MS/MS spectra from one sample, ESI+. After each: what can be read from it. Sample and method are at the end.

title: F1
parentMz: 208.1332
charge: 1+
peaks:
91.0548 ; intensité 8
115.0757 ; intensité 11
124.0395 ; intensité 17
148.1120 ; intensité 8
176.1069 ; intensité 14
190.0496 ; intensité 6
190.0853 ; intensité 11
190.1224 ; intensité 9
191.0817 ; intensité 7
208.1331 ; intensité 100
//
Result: The ion is C12H18NO2+. (p = 0.99). Retention time: 180 s.
Assigned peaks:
  208.1331 = precursor
  190.1224 = C12H16NO+ (H2O lost)
  176.1069 = C11H14NO+ (CH4O lost)
  148.1120 = C10H14N+ (C2H4O2 lost)
  124.0395 = C6H6NO2+ (C6H12 lost)
  115.0757 = C6H11O2+ (C6H7N lost)
  91.0548 = C7H7+

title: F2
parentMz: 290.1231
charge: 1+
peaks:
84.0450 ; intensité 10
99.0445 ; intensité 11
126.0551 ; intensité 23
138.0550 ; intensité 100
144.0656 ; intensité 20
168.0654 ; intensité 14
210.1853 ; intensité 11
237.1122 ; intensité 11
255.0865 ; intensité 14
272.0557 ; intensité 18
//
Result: The ion is C12H20NO7+. (p = 0.99). Retention time: 179 s.
Assigned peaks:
  255.0865 = C12H15O6+ (H2O + NH3 lost)
  168.0654 = C8H10NO3+
  144.0656 = C6H10NO3+
  138.0550 = C7H8NO2+
  126.0551 = C6H8NO2+
  99.0445 = C5H7O2+
  84.0450 = C4H6NO+

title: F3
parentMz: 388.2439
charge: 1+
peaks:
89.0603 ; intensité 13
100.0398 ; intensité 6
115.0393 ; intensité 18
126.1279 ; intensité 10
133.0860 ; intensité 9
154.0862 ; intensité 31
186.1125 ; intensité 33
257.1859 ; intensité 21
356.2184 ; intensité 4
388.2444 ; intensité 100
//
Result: The ion is C18H34N3O6+. Likely class: Carboxylic acids and derivatives. (p = 0.99). Retention time: 180 s.
Assigned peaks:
  388.2444 = precursor
  356.2184 = C17H30N3O5+ (CH4O lost)
  257.1859 = C13H25N2O3+
  186.1125 = C9H16NO3+
  154.0862 = C8H12NO2+
  133.0860 = C6H13O3+
  126.1279 = C8H16N+
  115.0393 = C5H7O3+
  100.0398 = C4H6NO2+
  89.0603 = C4H9O2+

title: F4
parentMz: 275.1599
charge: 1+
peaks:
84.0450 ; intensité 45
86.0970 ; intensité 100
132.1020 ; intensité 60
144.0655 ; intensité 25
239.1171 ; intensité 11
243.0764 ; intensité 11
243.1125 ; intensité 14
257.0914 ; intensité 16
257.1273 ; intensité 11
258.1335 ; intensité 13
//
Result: Ion C12H23N2O5+, likely [M+H]+ of C12H22N2O5; structure open. Likely class: Carboxylic acids and derivatives. (p = 0.95). Retention time: 201 s.
Assigned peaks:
  258.1335 = C12H20NO5+ (NH3 lost)
  257.1273 = C12H19NO5+•
  144.0655 = C6H10NO3+
  132.1020 = C6H14NO2+
  86.0970 = C5H12N+
  84.0450 = C4H6NO+
Structure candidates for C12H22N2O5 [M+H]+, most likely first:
  0.08 COC(=O)C(N)CCC(=O)NC(CC(C)C)C(=O)O (in silico)
  0.03 CCC(C)C(NC(=O)CCC(N)C(=O)OC)C(=O)O (in silico)
  0.89 other

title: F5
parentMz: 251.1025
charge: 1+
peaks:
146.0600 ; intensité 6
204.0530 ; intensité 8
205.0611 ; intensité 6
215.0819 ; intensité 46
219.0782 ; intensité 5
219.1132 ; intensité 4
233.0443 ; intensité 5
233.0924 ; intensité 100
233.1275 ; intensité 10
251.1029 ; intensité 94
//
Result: The ion is C12H15N2O4+. (p = 0.98). Retention time: 181 s.
Assigned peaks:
  251.1029 = precursor
  233.0924 = C12H13N2O3+ (H2O lost)
  215.0819 = C12H11N2O2+ (2 H2O lost)
  205.0611 = C10H9N2O3+ (C2H6O lost)
  146.0600 = C9H8NO+

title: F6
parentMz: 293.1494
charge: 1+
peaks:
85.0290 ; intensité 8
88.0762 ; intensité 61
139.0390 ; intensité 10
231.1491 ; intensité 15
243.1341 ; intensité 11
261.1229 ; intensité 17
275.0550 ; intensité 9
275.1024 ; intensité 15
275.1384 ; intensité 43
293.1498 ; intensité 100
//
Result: The ion is C15H21N2O4+. (p = 0.95). Retention time: 179 s.
Assigned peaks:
  293.1498 = precursor
  243.1341 = C11H19N2O4+ (C4H2 lost)
  231.1491 = C14H19N2O+ (CH2O3 lost)
  139.0390 = C7H7O3+
  88.0762 = C4H10NO+
  85.0290 = C4H5O2+

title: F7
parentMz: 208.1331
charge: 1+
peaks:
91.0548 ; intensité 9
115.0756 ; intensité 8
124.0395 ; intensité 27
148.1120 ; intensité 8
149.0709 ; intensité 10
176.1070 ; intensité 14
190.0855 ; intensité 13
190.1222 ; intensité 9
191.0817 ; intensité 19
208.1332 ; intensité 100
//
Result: The ion is C12H18NO2+. (p = 0.99). Retention time: 174 s.
Assigned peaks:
  208.1332 = precursor
  176.1070 = C11H14NO+ (CH4O lost)
  148.1120 = C10H14N+ (C2H4O2 lost)
  124.0395 = C6H6NO2+ (C6H12 lost)
  115.0756 = C6H11O2+ (C6H7N lost)
  91.0548 = C7H7+

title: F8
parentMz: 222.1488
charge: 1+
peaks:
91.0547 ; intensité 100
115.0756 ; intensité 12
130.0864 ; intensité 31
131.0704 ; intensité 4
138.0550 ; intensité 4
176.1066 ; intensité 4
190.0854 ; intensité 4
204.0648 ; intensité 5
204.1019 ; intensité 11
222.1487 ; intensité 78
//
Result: The ion is C13H20NO2+. (p = 1.00). Retention time: 181 s.
Assigned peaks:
  222.1487 = precursor
  176.1066 = C11H14NO+ (C2H6O lost)
  138.0550 = C7H8NO2+ (C6H12 lost)
  130.0864 = C6H12NO2+ (C7H8 lost)
  115.0756 = C6H11O2+
  91.0547 = C7H7+

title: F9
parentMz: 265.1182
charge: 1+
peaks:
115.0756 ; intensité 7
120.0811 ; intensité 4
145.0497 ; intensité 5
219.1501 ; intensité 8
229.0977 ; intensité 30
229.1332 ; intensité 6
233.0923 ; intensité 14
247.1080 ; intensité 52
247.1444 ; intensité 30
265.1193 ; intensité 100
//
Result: The ion is C13H17N2O4+. (p = 0.99). Retention time: 182 s.
Assigned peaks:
  265.1193 = precursor
  247.1080 = C13H15N2O3+ (H2O lost)
  233.0923 = C12H13N2O3+ (CH4O lost)
  229.0977 = C13H13N2O2+ (2 H2O lost)
  145.0497 = C6H9O4+
  120.0811 = C8H10N+
  115.0756 = C6H11O2+

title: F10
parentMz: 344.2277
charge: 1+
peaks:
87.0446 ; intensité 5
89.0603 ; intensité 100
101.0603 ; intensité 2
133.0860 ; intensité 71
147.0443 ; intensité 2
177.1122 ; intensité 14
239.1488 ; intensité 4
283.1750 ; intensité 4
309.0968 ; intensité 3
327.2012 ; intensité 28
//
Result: Best structure, with high confidence: heptaethylene glycol, OCCOCCOCCOCCOCCOCCOCCO (C14H30O8, [M+NH4]+). Likely class: Organooxygen compounds. (p = 0.95). Retention time: 183 s.
Assigned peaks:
  177.1122 = C8H17O4+ (*CCOCCOCCOCCO)
  133.0860 = C6H13O3+ (*CCOCCOCCO)
  89.0603 = C4H9O2+ (*CCOCCO)
  87.0446 = C4H7O2+
Structure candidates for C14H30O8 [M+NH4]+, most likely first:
  0.95 heptaethylene glycol, OCCOCCOCCOCCOCCOCCOCCO
  0.05 other

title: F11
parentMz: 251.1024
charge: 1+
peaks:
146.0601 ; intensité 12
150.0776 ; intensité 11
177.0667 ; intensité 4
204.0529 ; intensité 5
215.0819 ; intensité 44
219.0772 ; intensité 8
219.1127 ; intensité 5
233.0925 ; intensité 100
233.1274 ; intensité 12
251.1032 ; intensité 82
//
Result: The ion is C12H15N2O4+. (p = 0.98). Retention time: 174 s.
Assigned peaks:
  251.1032 = precursor
  233.0925 = C12H13N2O3+ (H2O lost)
  219.0772 = C11H11N2O3+ (CH4O lost)
  215.0819 = C12H11N2O2+ (2 H2O lost)
  177.0667 = C9H9N2O2+ (C3H6O2 lost)
  146.0601 = C9H8NO+

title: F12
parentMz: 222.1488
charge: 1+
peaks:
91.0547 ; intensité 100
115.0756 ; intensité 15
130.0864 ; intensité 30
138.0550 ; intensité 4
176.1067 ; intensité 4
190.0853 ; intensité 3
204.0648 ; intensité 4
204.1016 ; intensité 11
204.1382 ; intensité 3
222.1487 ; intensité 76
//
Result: The ion is C13H20NO2+. (p = 1.00). Retention time: 175 s.
Assigned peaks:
  222.1487 = precursor
  176.1067 = C11H14NO+ (C2H6O lost)
  138.0550 = C7H8NO2+ (C6H12 lost)
  130.0864 = C6H12NO2+ (C7H8 lost)
  115.0756 = C6H11O2+
  91.0547 = C7H7+

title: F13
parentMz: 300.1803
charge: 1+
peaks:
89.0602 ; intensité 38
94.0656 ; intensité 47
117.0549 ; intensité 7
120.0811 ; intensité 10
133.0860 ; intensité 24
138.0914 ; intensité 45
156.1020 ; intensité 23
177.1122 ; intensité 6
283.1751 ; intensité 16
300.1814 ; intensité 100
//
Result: The ion is C15H26NO5+. Likely class: Tropane alkaloids. (p = 1.00). Retention time: 178 s.
Assigned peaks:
  300.1814 = precursor
  177.1122 = C8H17O4+
  156.1020 = C8H14NO2+
  138.0914 = C8H12NO+
  133.0860 = C6H13O3+
  120.0811 = C8H10N+
  117.0549 = C5H9O3+
  94.0656 = C6H8N+
  89.0602 = C4H9O2+

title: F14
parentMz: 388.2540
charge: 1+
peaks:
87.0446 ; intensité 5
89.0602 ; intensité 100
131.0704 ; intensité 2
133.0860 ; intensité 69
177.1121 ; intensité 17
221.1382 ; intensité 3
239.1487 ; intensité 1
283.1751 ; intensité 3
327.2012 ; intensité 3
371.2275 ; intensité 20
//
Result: Best structure, with high confidence: Octaethylene glycol, OCCOCCOCCOCCOCCOCCOCCOCCO (C16H34O9, [M+NH4]+). Likely class: Organooxygen compounds. (p = 0.91). Retention time: 209 s.
Assigned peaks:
  177.1121 = C8H17O4+ (*CCOCCOCCOCCO)
  133.0860 = C6H13O3+ (*CCOCCOCCO)
  89.0602 = C4H9O2+ (*CCOCCO)
  87.0446 = C4H7O2+
Structure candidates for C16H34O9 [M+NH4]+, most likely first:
  0.91 Octaethylene glycol, OCCOCCOCCOCCOCCOCCOCCOCCO
  0.09 other

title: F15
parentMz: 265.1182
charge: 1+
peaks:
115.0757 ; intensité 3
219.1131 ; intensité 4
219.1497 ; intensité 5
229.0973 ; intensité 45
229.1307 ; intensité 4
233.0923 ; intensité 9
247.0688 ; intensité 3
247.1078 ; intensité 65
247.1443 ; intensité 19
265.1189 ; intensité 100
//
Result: The ion is C13H17N2O4+. (p = 0.99). Retention time: 176 s.
Assigned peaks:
  265.1189 = precursor
  247.1078 = C13H15N2O3+ (H2O lost)
  233.0923 = C12H13N2O3+ (CH4O lost)
  229.0973 = C13H13N2O2+ (2 H2O lost)
  219.1131 = C12H15N2O2+ (CH2O2 lost)
  115.0757 = C6H11O2+

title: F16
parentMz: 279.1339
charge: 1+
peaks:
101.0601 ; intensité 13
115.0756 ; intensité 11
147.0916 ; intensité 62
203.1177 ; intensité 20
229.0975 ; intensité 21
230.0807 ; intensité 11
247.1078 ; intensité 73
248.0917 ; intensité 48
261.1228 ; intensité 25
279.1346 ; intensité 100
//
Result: The ion is C14H19N2O4+. (p = 0.95). Retention time: 206 s.
Assigned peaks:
  279.1346 = precursor
  248.0917 = C13H14NO4+ (CH5N lost)
  247.1078 = C13H15N2O3+ (CH4O lost)
  229.0975 = C13H13N2O2+ (CH6O2 lost)
  203.1177 = C12H15N2O+ (C2H4O3 lost)
  147.0916 = C9H11N2+
  115.0756 = C6H11O2+
  101.0601 = C5H9O2+

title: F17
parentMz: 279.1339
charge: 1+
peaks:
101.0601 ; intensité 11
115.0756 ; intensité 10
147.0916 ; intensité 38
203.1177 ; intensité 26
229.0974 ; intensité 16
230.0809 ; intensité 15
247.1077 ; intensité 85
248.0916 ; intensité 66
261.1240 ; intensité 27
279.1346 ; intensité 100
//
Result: The ion is C14H19N2O4+. (p = 0.95). Retention time: 200 s.
Assigned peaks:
  279.1346 = precursor
  261.1240 = C14H17N2O3+ (H2O lost)
  248.0916 = C13H14NO4+ (CH5N lost)
  247.1077 = C13H15N2O3+ (CH4O lost)
  230.0809 = C13H12NO3+ (CH7NO lost)
  229.0974 = C13H13N2O2+ (CH6O2 lost)
  203.1177 = C12H15N2O+ (C2H4O3 lost)
  147.0916 = C9H11N2+
  115.0756 = C6H11O2+
  101.0601 = C5H9O2+

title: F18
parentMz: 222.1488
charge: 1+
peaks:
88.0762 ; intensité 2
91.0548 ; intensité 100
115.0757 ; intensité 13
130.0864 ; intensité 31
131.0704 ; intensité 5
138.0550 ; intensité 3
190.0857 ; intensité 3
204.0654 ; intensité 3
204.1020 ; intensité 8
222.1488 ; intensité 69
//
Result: The ion is C13H20NO2+. (p = 1.00). Retention time: 187 s.
Assigned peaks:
  222.1488 = precursor
  130.0864 = C6H12NO2+ (C7H8 lost)
  115.0757 = C6H11O2+
  91.0548 = C7H7+

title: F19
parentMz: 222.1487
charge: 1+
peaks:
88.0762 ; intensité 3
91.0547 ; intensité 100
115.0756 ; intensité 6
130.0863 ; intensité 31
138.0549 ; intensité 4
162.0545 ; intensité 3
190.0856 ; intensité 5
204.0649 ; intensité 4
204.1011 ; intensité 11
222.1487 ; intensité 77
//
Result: The ion is C13H20NO2+. (p = 1.00). Retention time: 198 s.
Assigned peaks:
  222.1487 = precursor
  130.0863 = C6H12NO2+ (C7H8 lost)
  115.0756 = C6H11O2+
  91.0547 = C7H7+

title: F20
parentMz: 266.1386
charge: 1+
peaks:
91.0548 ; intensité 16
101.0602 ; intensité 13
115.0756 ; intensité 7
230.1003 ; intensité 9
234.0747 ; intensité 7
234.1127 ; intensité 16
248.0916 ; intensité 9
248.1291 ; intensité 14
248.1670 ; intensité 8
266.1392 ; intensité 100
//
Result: The ion is C14H20NO4+. (p = 1.00). Retention time: 175 s.
Assigned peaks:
  266.1392 = precursor
  248.1291 = C14H18NO3+ (H2O lost)
  234.1127 = C13H16NO3+ (CH4O lost)
  115.0756 = C6H11O2+
  101.0602 = C5H9O2+
  91.0548 = C7H7+

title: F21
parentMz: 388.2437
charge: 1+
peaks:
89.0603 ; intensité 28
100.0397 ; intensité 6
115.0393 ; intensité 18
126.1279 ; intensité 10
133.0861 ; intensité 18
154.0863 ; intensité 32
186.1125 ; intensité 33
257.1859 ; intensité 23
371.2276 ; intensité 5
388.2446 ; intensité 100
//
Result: The ion is C18H34N3O6+. Likely class: Carboxylic acids and derivatives. (p = 0.99). Retention time: 187 s.
Assigned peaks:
  388.2446 = precursor
  257.1859 = C13H25N2O3+
  186.1125 = C9H16NO3+
  154.0863 = C8H12NO2+
  133.0861 = C6H13O3+
  126.1279 = C8H16N+
  115.0393 = C5H7O3+
  100.0397 = C4H6NO2+
  89.0603 = C4H9O2+

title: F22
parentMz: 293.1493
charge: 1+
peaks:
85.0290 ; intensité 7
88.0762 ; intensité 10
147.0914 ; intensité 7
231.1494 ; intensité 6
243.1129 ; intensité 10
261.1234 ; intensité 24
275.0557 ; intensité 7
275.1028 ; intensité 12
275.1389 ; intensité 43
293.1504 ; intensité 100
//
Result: The ion is C15H21N2O4+. (p = 0.98). Retention time: 192 s.
Assigned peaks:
  293.1504 = precursor
  275.1389 = C15H19N2O3+ (H2O lost)
  261.1234 = C14H17N2O3+ (CH4O lost)
  243.1129 = C14H15N2O2+ (CH6O2 lost)
  231.1494 = C14H19N2O+ (CH2O3 lost)
  147.0914 = C9H11N2+
  88.0762 = C4H10NO+
  85.0290 = C4H5O2+

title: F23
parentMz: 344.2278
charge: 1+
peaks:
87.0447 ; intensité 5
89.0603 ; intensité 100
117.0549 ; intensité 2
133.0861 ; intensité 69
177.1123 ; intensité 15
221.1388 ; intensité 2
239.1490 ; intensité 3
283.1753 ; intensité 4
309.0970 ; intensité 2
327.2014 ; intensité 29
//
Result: Best structure, with high confidence: heptaethylene glycol, OCCOCCOCCOCCOCCOCCOCCO (C14H30O8, [M+NH4]+). Likely class: Organooxygen compounds. (p = 0.96). Retention time: 189 s.
Assigned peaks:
  327.2014 = C14H31O8+ (NH3 lost)
  177.1123 = C8H17O4+ (*CCOCCOCCOCCO)
  133.0861 = C6H13O3+ (*CCOCCOCCO)
  89.0603 = C4H9O2+ (*CCOCCO)
  87.0447 = C4H7O2+
Structure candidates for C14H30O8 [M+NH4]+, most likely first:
  0.96 heptaethylene glycol, OCCOCCOCCOCCOCCOCCOCCO
  0.04 other

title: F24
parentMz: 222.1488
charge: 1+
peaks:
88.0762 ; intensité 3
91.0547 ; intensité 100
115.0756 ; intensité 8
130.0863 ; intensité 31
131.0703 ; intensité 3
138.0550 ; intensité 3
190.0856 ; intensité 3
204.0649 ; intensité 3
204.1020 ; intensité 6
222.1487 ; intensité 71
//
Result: The ion is C13H20NO2+. (p = 1.00). Retention time: 193 s.
Assigned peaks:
  222.1487 = precursor
  130.0863 = C6H12NO2+ (C7H8 lost)
  115.0756 = C6H11O2+
  91.0547 = C7H7+

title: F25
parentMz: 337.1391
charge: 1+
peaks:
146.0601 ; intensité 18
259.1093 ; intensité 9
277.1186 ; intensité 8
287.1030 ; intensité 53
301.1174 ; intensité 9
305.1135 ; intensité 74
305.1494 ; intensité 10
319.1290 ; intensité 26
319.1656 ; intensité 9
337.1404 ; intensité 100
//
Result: Ion C16H21N2O6+, likely [M+H]+ of C16H20N2O6; structure open. (p = 0.79). Retention time: 192 s.
Assigned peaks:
  337.1404 = precursor
  319.1290 = C16H19N2O5+ (H2O lost)
  305.1135 = C15H17N2O5+ (CH4O lost)
  287.1030 = C15H15N2O4+ (CH6O2 lost)
  277.1186 = C14H17N2O4+ (C2H4O2 lost)
  259.1093 = C14H15N2O3+ (C2H6O3 lost)
  146.0601 = C9H8NO+

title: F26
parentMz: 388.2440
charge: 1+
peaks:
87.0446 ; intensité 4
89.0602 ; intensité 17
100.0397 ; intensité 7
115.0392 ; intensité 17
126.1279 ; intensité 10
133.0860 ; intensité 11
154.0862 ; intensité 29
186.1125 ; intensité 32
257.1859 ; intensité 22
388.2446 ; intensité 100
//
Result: The ion is C18H34N3O6+. Likely class: Carboxylic acids and derivatives. (p = 0.99). Retention time: 175 s.
Assigned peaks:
  388.2446 = precursor
  257.1859 = C13H25N2O3+
  186.1125 = C9H16NO3+
  154.0862 = C8H12NO2+
  133.0860 = C6H13O3+
  126.1279 = C8H16N+
  115.0392 = C5H7O3+
  100.0397 = C4H6NO2+
  89.0602 = C4H9O2+
  87.0446 = C4H7O2+

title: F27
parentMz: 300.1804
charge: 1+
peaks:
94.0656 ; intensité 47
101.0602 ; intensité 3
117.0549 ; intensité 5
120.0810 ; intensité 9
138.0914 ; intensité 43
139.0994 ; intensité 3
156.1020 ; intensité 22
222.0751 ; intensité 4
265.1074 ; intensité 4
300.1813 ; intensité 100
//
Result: C15H25NO5, [M+H]+: Rinderine or an isomer (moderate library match). CC(C)C(O)(C(=O)OCC1=CCN2CCC(O)C12)C(C)O. Compound class: Alkaloids and derivatives. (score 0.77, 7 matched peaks). Retention time: 184 s.
Assigned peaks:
  300.1813 = precursor
  156.1020 = C8H14NO2+
  138.0914 = C8H12NO+
  120.0810 = C8H10N+
  94.0656 = C6H8N+

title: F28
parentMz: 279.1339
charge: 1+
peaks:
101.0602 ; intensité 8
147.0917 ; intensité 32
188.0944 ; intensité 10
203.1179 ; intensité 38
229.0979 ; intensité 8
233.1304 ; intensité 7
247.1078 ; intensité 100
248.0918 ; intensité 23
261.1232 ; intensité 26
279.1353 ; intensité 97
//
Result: The ion is C14H19N2O4+. (p = 0.95). Retention time: 188 s.
Assigned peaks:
  279.1353 = precursor
  261.1232 = C14H17N2O3+ (H2O lost)
  248.0918 = C13H14NO4+ (CH5N lost)
  247.1078 = C13H15N2O3+ (CH4O lost)
  229.0979 = C13H13N2O2+ (CH6O2 lost)
  203.1179 = C12H15N2O+ (C2H4O3 lost)
  147.0917 = C9H11N2+
  101.0602 = C5H9O2+

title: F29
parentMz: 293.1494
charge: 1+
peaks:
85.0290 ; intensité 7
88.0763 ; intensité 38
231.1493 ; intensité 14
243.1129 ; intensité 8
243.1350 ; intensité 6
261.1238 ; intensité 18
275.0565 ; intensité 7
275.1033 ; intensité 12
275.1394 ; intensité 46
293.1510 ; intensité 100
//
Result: The ion is C15H21N2O4+. (p = 0.94). Retention time: 185 s.
Assigned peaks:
  293.1510 = precursor
  275.1394 = C15H19N2O3+ (H2O lost)
  261.1238 = C14H17N2O3+ (CH4O lost)
  243.1350 = C11H19N2O4+ (C4H2 lost)
  243.1129 = C14H15N2O2+ (CH6O2 lost)
  231.1493 = C14H19N2O+ (CH2O3 lost)
  88.0763 = C4H10NO+
  85.0290 = C4H5O2+

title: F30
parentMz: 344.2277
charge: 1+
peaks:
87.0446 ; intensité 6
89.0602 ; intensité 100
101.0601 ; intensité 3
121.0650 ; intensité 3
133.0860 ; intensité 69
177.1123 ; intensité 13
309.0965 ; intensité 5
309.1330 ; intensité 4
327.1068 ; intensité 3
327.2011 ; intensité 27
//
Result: Best structure, with high confidence: heptaethylene glycol, OCCOCCOCCOCCOCCOCCOCCO (C14H30O8, [M+NH4]+). Likely class: Organooxygen compounds. (p = 0.93). Retention time: 176 s.
Assigned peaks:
  177.1123 = C8H17O4+ (*CCOCCOCCOCCO)
  133.0860 = C6H13O3+ (*CCOCCOCCO)
  89.0602 = C4H9O2+ (*CCOCCO)
  87.0446 = C4H7O2+
Structure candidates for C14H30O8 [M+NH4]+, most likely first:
  0.93 heptaethylene glycol, OCCOCCOCCOCCOCCOCCOCCO
  0.07 other

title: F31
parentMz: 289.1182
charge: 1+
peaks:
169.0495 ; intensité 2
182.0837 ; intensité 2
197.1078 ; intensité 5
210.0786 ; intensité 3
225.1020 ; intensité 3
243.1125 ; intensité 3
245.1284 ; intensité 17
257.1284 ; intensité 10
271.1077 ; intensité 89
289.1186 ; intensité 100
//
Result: Ion C15H17N2O4+, likely [M+H]+ of C15H16N2O4; structure open. (p = 0.94). Retention time: 208 s.
Assigned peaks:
  289.1186 = precursor
  271.1077 = C15H15N2O3+ (H2O lost)
  245.1284 = C14H17N2O2+ (CO2 lost)
  197.1078 = C13H13N2+ (C2H4O4 lost)

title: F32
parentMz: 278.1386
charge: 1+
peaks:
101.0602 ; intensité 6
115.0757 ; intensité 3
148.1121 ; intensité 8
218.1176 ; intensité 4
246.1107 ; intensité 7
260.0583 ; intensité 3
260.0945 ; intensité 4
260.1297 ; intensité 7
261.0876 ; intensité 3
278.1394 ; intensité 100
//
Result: The ion is C15H20NO4+. (p = 0.97). Retention time: 188 s.
Assigned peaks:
  278.1394 = precursor
  260.1297 = C15H18NO3+ (H2O lost)
  218.1176 = C13H16NO2+ (C2H4O2 lost)
  148.1121 = C10H14N+
  115.0757 = C6H11O2+
  101.0602 = C5H9O2+

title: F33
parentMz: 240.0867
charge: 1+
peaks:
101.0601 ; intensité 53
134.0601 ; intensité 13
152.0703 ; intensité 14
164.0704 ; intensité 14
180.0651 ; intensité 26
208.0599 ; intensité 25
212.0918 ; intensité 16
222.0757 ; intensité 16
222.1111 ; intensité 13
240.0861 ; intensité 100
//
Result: The ion is C11H14NO5+. (p = 1.00). Retention time: 191 s.
Assigned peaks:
  240.0861 = precursor
  212.0918 = C10H14NO4+ (CO lost)
  164.0704 = C9H10NO2+ (C2H4O3 lost)
  152.0703 = C8H10NO2+ (C3H4O3 lost)
  134.0601 = C8H8NO+
  101.0601 = C5H9O2+

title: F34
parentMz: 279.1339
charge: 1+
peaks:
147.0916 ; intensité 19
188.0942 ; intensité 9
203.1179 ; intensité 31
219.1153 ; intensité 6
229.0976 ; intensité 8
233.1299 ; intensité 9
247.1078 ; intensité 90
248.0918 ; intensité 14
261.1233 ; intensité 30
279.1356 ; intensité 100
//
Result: The ion is C14H19N2O4+. (p = 0.95). Retention time: 182 s.
Assigned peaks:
  279.1356 = precursor
  261.1233 = C14H17N2O3+ (H2O lost)
  248.0918 = C13H14NO4+ (CH5N lost)
  247.1078 = C13H15N2O3+ (CH4O lost)
  233.1299 = C13H17N2O2+ (CH2O2 lost)
  229.0976 = C13H13N2O2+ (CH6O2 lost)
  203.1179 = C12H15N2O+ (C2H4O3 lost)
  188.0942 = C11H12N2O+•
  147.0916 = C9H11N2+

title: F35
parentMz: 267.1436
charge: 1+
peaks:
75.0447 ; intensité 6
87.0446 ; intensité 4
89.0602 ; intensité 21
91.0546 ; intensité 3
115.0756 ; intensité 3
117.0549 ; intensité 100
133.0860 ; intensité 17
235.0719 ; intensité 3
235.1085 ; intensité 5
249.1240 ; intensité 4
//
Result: Ion C11H23O7+, likely [M+H]+ of C11H22O7; structure open. Likely class: Carboxylic acids and derivatives. (p = 0.95). Retention time: 197 s.
Assigned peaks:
  133.0860 = C6H13O3+
  117.0549 = C5H9O3+
  89.0602 = C4H9O2+
  87.0446 = C4H7O2+
  75.0447 = C3H7O2+
Structure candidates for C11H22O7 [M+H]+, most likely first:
  0.37 COC(=O)COCCOCCOCCOCCO
  0.63 other

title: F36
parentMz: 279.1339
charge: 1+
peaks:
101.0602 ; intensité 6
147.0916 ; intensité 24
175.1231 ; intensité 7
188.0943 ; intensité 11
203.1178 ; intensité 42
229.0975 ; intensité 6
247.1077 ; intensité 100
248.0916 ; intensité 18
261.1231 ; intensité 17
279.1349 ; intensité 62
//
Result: The ion is C14H19N2O4+. (p = 0.95). Retention time: 194 s.
Assigned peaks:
  279.1349 = precursor
  248.0916 = C13H14NO4+ (CH5N lost)
  247.1077 = C13H15N2O3+ (CH4O lost)
  229.0975 = C13H13N2O2+ (CH6O2 lost)
  203.1178 = C12H15N2O+ (C2H4O3 lost)
  188.0943 = C11H12N2O+•
  175.1231 = C11H15N2+
  147.0916 = C9H11N2+
  101.0602 = C5H9O2+

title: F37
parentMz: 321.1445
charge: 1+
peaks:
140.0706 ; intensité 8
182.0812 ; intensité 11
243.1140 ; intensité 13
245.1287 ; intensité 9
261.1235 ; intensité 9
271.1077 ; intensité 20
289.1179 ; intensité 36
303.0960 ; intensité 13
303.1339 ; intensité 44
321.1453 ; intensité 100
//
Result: The ion is C16H21N2O5+. (p = 1.00). Retention time: 206 s.
Assigned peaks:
  321.1453 = precursor
  303.1339 = C16H19N2O4+ (H2O lost)
  271.1077 = C15H15N2O3+ (CH6O2 lost)
  261.1235 = C14H17N2O3+ (C2H4O2 lost)
  245.1287 = C14H17N2O2+ (C2H4O3 lost)
  243.1140 = C14H15N2O2+ (C2H6O3 lost)
  182.0812 = C9H12NO3+
  140.0706 = C7H10NO2+

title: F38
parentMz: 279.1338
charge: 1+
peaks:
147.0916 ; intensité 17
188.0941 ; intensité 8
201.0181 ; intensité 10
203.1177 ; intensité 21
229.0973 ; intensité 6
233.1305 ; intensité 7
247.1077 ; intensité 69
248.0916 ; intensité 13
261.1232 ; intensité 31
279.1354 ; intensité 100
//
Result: The ion is C14H19N2O4+. (p = 0.95). Retention time: 176 s.
Assigned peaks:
  279.1354 = precursor
  248.0916 = C13H14NO4+ (CH5N lost)
  247.1077 = C13H15N2O3+ (CH4O lost)
  229.0973 = C13H13N2O2+ (CH6O2 lost)
  203.1177 = C12H15N2O+ (C2H4O3 lost)
  188.0941 = C11H12N2O+•
  147.0916 = C9H11N2+

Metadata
Source given for the study: environmental samples
Mass spectrometer: Q Exactive
Preparation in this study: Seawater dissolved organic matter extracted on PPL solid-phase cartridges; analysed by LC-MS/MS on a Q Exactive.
Sample metadata: extract: PPL solid phase extraction; material: seawater dissolved organic matter (PPL extract); setting: coastal survey (MBHUI)
Title: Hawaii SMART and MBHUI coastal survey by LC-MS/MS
